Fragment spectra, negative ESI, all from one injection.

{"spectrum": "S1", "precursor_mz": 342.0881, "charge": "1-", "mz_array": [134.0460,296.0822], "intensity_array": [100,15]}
Ion formula C12H16N5O5S-; adduct and structure open. Eluted at 0.9 min. Energy setting: 21.5.
Peak assignments: 134.0460: C4H8NO4-; 296.0822: C11H14N5O3S- loss of CH2O2

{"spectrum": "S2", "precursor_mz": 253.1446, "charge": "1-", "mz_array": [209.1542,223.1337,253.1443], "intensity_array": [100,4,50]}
Ion formula C14H21O4-; adduct and structure open. Eluted at 1.1 min. Energy setting: 21.5.
Peak assignments: 209.1542: C13H21O2- loss of CO2; 223.1337: C13H19O3- loss of CH2O; 253.1443: precursor

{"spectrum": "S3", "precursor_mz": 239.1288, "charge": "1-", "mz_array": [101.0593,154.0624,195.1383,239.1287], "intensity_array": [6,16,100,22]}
C13H19O4-; most likely C13H20O4 as [M-H]-. No structure assigned. Eluted at 1.2 min. Energy setting: 21.5.
Possible structures for C13H20O4 [M-H]- (probability): CC(C)CC(=O)C1=C(O)C(CC(C)C)OC1=O, p=0.07; CC(C)(C)C(=O)C1(O)OC(=O)C=C1C(C)(C)C (in silico), p=0.07; other, p=0.86
Peak assignments: 195.1383: C12H19O2- loss of CO2; 239.1287: precursor

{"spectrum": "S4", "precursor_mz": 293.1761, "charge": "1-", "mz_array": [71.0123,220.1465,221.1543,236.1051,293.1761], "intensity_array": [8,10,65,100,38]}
Ion formula C17H25O4-; adduct and structure open. Eluted at 1.3 min. Energy setting: 21.5.
Peak assignments: 221.1543: C14H21O2- loss of C3H4O2; 236.1051: C13H16O4-•; 293.1761: precursor

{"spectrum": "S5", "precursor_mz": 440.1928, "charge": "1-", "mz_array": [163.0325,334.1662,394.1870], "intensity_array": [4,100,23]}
Ion formula C21H30NO9-; adduct and structure open. Eluted at 1.6 min. Energy setting: 21.5.
Peak assignments: 334.1662: C18H24NO5- loss of C3H6O4; 394.1870: C20H28NO7- loss of CH2O2

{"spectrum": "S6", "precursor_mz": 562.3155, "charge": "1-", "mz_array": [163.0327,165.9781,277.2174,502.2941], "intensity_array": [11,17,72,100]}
lysophosphatidylcholine; LPC 18:3; C26H48NO7P; [M+HCOO]-. Eluted at 1.6 min. Energy setting: 21.5.
Peak assignments: 277.2174: C18H29O2-; 502.2941: C25H45NO7P- loss of C2H4O2

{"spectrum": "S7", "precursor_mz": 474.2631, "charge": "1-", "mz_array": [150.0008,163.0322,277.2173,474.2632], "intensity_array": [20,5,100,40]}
Lipid: LPE 18:3 (C23H42NO7P, [M-H]-). The chain is known only by its carbons and double bonds. Eluted at 1.8 min. Energy setting: 21.5.
Peak assignments: 277.2173: C18H29O2- loss of C5H12NO5P; 474.2632: precursor

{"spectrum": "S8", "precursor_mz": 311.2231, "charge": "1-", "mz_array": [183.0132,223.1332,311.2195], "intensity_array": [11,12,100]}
Ion formula C18H31O4-; adduct and structure open. Eluted at 1.8 min. Energy setting: 21.5.
Peak assignments: 223.1332: C13H19O3- loss of C5H12O; 311.2195: precursor

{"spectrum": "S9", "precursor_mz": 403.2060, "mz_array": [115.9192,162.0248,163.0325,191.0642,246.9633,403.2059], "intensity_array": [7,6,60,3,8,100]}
Unknown. Eluted at 1.9 min. Energy setting: 21.5.

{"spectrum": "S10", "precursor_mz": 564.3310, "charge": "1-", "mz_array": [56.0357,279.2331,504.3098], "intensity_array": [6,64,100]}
Level 3: LPC 18:2 | C26H50NO7P | [M+HCOO]-. Double-bond position and branching are not determined. Eluted at 2.2 min. Energy setting: 21.5.
Peak assignments: 279.2331: C18H31O2-; 504.3098: C25H47NO7P- loss of C2H4O2

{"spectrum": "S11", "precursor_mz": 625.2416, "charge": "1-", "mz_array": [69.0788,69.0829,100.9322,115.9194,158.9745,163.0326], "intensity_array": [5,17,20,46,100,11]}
Unknown. Eluted at 2.3 min. Energy setting: 21.5.

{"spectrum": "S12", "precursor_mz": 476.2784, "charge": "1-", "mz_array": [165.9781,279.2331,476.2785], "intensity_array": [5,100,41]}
[M-H]- of LPE 18:2, C23H44NO7P (rule-based lipid annotation). Double-bond position and branching are not determined. Eluted at 2.4 min. Energy setting: 21.5.
Peak assignments: 279.2331: C18H31O2- loss of C5H12NO5P; 476.2785: precursor

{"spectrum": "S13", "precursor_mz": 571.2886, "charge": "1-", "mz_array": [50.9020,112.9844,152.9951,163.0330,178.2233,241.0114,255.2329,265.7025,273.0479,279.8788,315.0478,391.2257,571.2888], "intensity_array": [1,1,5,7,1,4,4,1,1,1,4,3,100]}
LPI 16:0, C25H49O12P, [M-H]-; lysophosphatidylinositol by its class-specific fragments. Branching and the place of the chain on the backbone are not determined. Eluted at 2.5 min. Energy setting: 21.5.
Peak assignments: 152.9951: C3H6O5P-; 241.0114: C6H10O8P-; 255.2329: C16H31O2-; 315.0478: C9H16O10P-; 391.2257: C19H36O6P- loss of C6H12O6; 571.2888: precursor

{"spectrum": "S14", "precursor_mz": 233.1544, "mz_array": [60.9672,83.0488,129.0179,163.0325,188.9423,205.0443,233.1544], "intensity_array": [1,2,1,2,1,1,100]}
No confident match or formula. Eluted at 2.6 min. Energy setting: 21.5.

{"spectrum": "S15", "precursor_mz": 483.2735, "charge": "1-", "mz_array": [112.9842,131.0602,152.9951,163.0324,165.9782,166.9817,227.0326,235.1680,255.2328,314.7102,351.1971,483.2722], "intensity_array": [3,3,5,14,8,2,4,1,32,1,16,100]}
LPG 16:0, C22H45O9P, [M-H]-; lysophosphatidylglycerol by its class-specific fragments. The spectrum gives chain length, not branching or attachment site. Eluted at 2.7 min. Energy setting: 21.5.
Peak assignments: 152.9951: C3H6O5P-; 227.0326: C6H12O7P-; 255.2328: C16H31O2-; 483.2722: precursor

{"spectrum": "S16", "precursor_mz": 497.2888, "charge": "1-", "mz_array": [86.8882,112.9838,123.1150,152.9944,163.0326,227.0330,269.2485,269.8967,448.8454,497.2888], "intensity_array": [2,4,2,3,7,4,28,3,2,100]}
lysophosphatidylglycerol; LPG 17:0; C23H47O9P; [M-H]-. Eluted at 3.3 min. Energy setting: 21.5.
Peak assignments: 227.0330: C6H12O7P-; 269.2485: C17H33O2-; 497.2888: precursor

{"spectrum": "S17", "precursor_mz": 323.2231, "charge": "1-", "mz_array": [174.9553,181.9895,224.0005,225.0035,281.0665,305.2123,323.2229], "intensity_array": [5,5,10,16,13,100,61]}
Ion formula C19H31O4-; adduct and structure open. Eluted at 3.6 min. Energy setting: 21.5.
Peak assignments: 305.2123: C19H29O3- loss of H2O; 323.2229: precursor

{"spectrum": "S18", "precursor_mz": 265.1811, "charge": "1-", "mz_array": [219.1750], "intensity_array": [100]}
Ion formula C16H25O3-; adduct and structure open. Eluted at 3.6 min. Energy setting: 21.5.
Peak assignments: 219.1750: C15H23O- loss of CH2O2

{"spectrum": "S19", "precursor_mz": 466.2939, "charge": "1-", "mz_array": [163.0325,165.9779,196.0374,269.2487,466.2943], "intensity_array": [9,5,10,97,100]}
Fragments are those of a lysophosphatidylethanolamine. Mass fits LPE 17:0, C22H46NO7P, as [M-H]-. Branching and the place of the chain on the backbone are not determined. Eluted at 3.8 min. Energy setting: 21.5.
Peak assignments: 196.0374: C5H11NO5P-; 269.2487: C17H33O2- loss of C5H12NO5P; 466.2943: precursor

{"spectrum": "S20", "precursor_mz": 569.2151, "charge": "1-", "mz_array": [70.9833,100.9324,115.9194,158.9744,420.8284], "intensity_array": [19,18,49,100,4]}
No confident match or formula. Eluted at 4.1 min. Energy setting: 21.5.

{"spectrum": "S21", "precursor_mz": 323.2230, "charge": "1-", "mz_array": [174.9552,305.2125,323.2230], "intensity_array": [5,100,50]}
C19H31O4-; most likely C19H32O4 as [M-H]-. No structure assigned. Eluted at 4.6 min. Energy setting: 21.5.
Peak assignments: 305.2125: C19H29O3- loss of H2O; 323.2230: precursor

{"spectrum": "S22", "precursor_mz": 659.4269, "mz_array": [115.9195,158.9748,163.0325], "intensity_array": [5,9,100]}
Unassigned. Eluted at 6.7 min. Energy setting: 21.5.

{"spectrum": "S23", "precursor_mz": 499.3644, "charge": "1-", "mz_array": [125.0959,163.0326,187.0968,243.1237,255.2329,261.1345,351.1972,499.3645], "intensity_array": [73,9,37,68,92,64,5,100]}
Ion formula C28H51O7-; adduct and structure open. Eluted at 7.3 min. Energy setting: 21.5.
Peak assignments: 187.0968: C9H15O4-; 243.1237: C12H19O5-; 255.2329: C16H31O2-; 261.1345: C12H21O6-; 499.3645: precursor

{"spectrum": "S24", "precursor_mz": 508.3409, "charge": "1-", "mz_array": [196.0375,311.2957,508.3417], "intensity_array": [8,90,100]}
Level 3: LPE 20:0 | C25H52NO7P | [M-H]-. Eluted at 7.3 min. Energy setting: 21.5.
Peak assignments: 196.0375: C5H11NO5P-; 311.2957: C20H39O2- loss of C5H12NO5P; 508.3417: precursor

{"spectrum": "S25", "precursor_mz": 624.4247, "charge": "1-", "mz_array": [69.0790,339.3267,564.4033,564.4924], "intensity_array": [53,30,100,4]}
lysophosphatidylcholine; LPC 22:0; C30H62NO7P; [M+HCOO]-. Eluted at 9.0 min. Energy setting: 21.5.
Peak assignments: 339.3267: C22H43O2-; 564.4033: C29H59NO7P- loss of C2H4O2

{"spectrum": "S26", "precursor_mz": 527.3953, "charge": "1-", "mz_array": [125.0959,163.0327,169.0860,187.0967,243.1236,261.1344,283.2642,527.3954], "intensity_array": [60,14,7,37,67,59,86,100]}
Ion formula C30H55O7-; adduct and structure open. Likely class: Glycerolipids. Eluted at 9.1 min. Energy setting: 21.5.
Peak assignments: 169.0860: C9H13O3-; 187.0967: C9H15O4-; 243.1236: C12H19O5-; 261.1344: C12H21O6-; 283.2642: C18H35O2-; 527.3954: precursor

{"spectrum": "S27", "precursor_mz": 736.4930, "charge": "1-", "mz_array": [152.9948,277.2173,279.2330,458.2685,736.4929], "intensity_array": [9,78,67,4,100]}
C41H71NO8P-; most likely C41H72NO8P as [M-H]-. No structure assigned. Eluted at 9.4 min. Energy setting: 21.5.
Peak assignments: 277.2173: C18H29O2-; 279.2330: C18H31O2-; 458.2685: C23H41NO6P-; 736.4929: precursor

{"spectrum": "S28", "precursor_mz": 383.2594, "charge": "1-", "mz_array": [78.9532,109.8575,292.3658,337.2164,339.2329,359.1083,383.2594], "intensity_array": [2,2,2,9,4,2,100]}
Ion formula C25H35O3-; adduct and structure open. Eluted at 9.7 min. Energy setting: 21.5.
Peak assignments: 337.2164: C23H29O2- loss of C2H6O; 339.2329: C23H31O2- loss of C2H4O; 383.2594: precursor

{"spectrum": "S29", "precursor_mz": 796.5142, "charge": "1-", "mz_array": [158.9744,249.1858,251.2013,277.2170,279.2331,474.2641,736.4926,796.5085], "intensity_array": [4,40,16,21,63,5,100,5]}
phosphatidylcholine; PC 34:5; C42H74NO8P; [M+HCOO]-. Sum composition; the individual chains are not resolved. Eluted at 9.9 min. Energy setting: 21.5.
Peak assignments: 249.1858: C16H25O2-; 251.2013: C16H27O2-; 277.2170: C18H29O2-; 279.2331: C18H31O2-; 736.4926: C41H71NO8P- loss of C2H4O2; 796.5085: precursor

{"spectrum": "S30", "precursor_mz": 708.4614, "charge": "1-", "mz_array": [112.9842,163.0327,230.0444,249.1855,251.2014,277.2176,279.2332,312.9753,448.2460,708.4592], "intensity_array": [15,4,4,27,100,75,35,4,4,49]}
Lipid: PE 34:5 (C39H68NO8P, [M-H]-). Eluted at 10.1 min. Energy setting: 21.5.
Peak assignments: 230.0444: C5H13NO7P-; 249.1855: C16H25O2-; 251.2014: C16H27O2-; 277.2176: C18H29O2-; 279.2332: C18H31O2-; 448.2460: C21H39NO7P-; 708.4592: precursor

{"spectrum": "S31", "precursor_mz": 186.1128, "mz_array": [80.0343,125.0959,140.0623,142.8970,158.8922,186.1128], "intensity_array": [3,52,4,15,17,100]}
No confident match or formula. Eluted at 10.2 min. Energy setting: 21.5.

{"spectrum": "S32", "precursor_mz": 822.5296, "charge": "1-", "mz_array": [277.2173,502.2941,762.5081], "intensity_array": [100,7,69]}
Lipid: PC 18:3_18:3 (C44H76NO8P, [M+HCOO]-). Eluted at 10.2 min. Energy setting: 21.5.
Peak assignments: 277.2173: C18H29O2-; 502.2941: C25H45NO7P-; 762.5081: C43H73NO8P- loss of C2H4O2

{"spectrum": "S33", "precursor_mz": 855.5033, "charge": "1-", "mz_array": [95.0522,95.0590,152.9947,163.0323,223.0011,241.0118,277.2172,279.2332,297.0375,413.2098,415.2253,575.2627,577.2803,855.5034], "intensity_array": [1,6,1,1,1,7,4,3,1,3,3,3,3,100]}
Head-group and chain ions give phosphatidylinositol: PI 18:2_18:3, C45H77O13P, [M-H]-. Chain lengths come from the fragments; sn-positions and double-bond positions are open. Eluted at 10.2 min. Energy setting: 21.5.
Peak assignments: 223.0011: C6H8O7P-; 241.0118: C6H10O8P-; 277.2172: C18H29O2-; 279.2332: C18H31O2-; 297.0375: C9H14O9P-; 413.2098: C21H34O6P-; 415.2253: C21H36O6P-; 575.2627: C27H44O11P-; 855.5034: precursor

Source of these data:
Source: Solanum lycopersicum
Mass spectrometer: Thermo Q Exactive Plus Orbitrap
Preparation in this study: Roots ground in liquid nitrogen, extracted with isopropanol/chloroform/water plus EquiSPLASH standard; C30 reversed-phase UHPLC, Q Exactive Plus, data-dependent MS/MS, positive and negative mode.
Run details: extract: isopropanol/chloroform/methanol lipid extraction; strain: Moneymaker; treatment: control (no waterlogging); method: C30 reversed phase, negative mode; material: roots
Title: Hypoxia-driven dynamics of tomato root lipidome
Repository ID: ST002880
